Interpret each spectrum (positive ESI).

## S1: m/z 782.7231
strong (>30%): 88.1136 184.0734 [C9H12O4+•] 523.4716 [C33H63O4+] 551.5030 [C35H67O4+]
medium (5-30%): 88.0774
weak (<5%): 264.2678 495.4378 502.4927 509.4258 521.4571 599.5012 723.4974 765.6664
Best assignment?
The ion is best explained as C48H96NO6+. RT 563 s.

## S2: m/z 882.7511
strong (>30%): 882.7494 [C56H100NO6+ precursor]
medium (5-30%): 549.4857 [C35H65O4+] 561.4852 [C36H65O4+] 611.5007 [C40H67O4+] 623.4957 [C40H65NO4+•] 865.7207
weak (<5%): 197.0812 [C10H13O4+] 535.4714 [C34H63O4+] 563.4974 573.4827 583.4686 585.4833 587.5027 [C38H67O4+] 589.5152 597.4839 609.4864 [C40H65O4+] 847.7090 864.8123
What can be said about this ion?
Composition C56H100NO6+; not identified further. (p = 0.93). RT 596 s.

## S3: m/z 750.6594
strong (>30%): 750.6600 [C46H88NO6+ precursor]
medium (5-30%): 451.3768 [C28H51O4+] 453.3939 [C28H53O4+] 477.3935 [C30H53O4+] 479.4093 [C30H55O4+] 491.4102 [C31H55O4+] 549.4861 [C35H65O4+] 561.4874 [C36H65O4+] 563.5012 [C36H67O4+] 575.5020 [C37H67O4+]
weak (<5%): 88.1136 463.3780 [C29H51O4+] 465.3907 493.4269 [C31H57O4+] 505.4277 [C32H57O4+] 535.4699 [C34H63O4+] 547.4716 [C35H63O4+] 589.5194 [C38H69O4+]
What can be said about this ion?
Composition C46H88NO6+; not identified further. (p = 0.99). RT 563 s.

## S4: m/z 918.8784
strong (>30%): 621.6163 [C41H81O3+] 645.6164 [C43H81O3+] 918.8707
medium (5-30%): 575.5021 619.5999 [C41H79O3+] 647.6324 [C43H83O3+] 673.6493 [C45H85O3+] 901.8561
weak (<5%): 88.1124 547.4693 603.5318 617.5796
Identity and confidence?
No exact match. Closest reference: TG 58:2 ([M+NH4]+ 960.8954), shifted by -42.0106 (-C2H2O). So [M+NH4]+ of C59H112O5. The link is tentative. RT 687 s.

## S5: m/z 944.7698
strong (>30%): 944.7650 [C61H102NO6+ precursor]
medium (5-30%): 599.5013 [C39H67O4+] 623.5006 [C41H67O4+] 625.5145 927.7385
weak (<5%): 203.1786 [C15H23+] 269.2257 [C20H29+] 287.2369 [C20H31O+] 311.2422 313.2726 [C19H37O3+] 339.2893 [C21H39O3+] 597.4848 [C39H65O4+] 601.5153 621.4838 645.4867 [C43H65O4+] 647.4996 649.5153 671.4958 [C44H65NO4+•]
What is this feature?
Composition C61H102NO6+; not identified further. Likely class: Glycerolipids. (p = 0.99). RT 597 s.

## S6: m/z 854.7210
strong (>30%): 854.7199 [C54H96NO6+ precursor]
medium (5-30%): 535.4708 [C34H63O4+] 772.6477 [C48H86NO6+ (loss of C6H10)] 837.6935 [C54H93O6+ (loss of NH3)]
weak (<5%): 509.4539 [C32H61O4+] 533.4543 [C34H61O4+] 549.4850 [C35H65O4+] 555.4384 [C36H59O4+] 557.4482 559.4746 [C36H63O4+] 561.4850 [C36H65O4+] 575.4967 581.4550 [C38H61O4+] 583.4723 [C38H63O4+] 595.4658 597.4874 [C39H65O4+] 599.5015 [C39H67O4+] 609.4804
Which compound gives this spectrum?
Composition C54H96NO6+; not identified further. (p = 0.95). RT 584 s.

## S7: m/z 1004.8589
strong (>30%): 1004.8608 [C65H114NO6+ precursor]
medium (5-30%): 102.0916 659.5948 [C43H79O4+] 683.5983 [C45H79O4+]
weak (<5%): 116.1449 143.1156 144.1013 551.5100 578.5302 [C40H68NO+] 579.5399 [C40H69NO+•] 623.4993 657.5832 [C43H77O4+] 675.5292 703.5704 [C47H75O4+] 944.7664 944.7942 987.8046 987.8604 [C65H113NO5+•]
Annotation?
Composition C65H114NO6+; not identified further. (p = 0.91). RT 643 s.

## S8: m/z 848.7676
strong (>30%): 848.7562
medium (5-30%): 74.0980 100.1130
weak (<5%): 83.0861 [C6H11+] 543.4346 544.4386 592.4375 594.4608 620.4748 761.5807 831.7875 845.9909
What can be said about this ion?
Composition C53H102NO6+; not identified further. (p = 0.97). RT 587 s.

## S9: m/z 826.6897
strong (>30%): 603.5334 826.6890 [C50H93NNaO6+ precursor]
medium (5-30%): 525.3920 [C32H54NaO4+] 527.4077 [C32H56NaO4+] 529.4241
weak (<5%): 161.1320 [C12H17+] 577.5182
Annotation?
Composition C50H93NNaO6+; not identified further. Another ion of the same compound would help confirm this. (p = 0.90). RT 579 s.

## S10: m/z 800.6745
strong (>30%): 577.5160 800.6721 [C48H91NNaO6+ precursor]
medium (5-30%): 501.3900 [C30H54NaO4+] 527.4061 [C32H56NaO4+]
weak (<5%): 161.1322 [C12H17+] 529.4205
What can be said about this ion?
Composition C48H91NNaO6+; not identified further. Another ion of the same compound would help confirm this. (p = 0.91). RT 576 s.

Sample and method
Organism or sample type: Homo sapiens
Method: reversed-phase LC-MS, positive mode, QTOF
Treatment: peak exercise
Material: plasma
Clinical group: scleroderma, low risk of PAH
Data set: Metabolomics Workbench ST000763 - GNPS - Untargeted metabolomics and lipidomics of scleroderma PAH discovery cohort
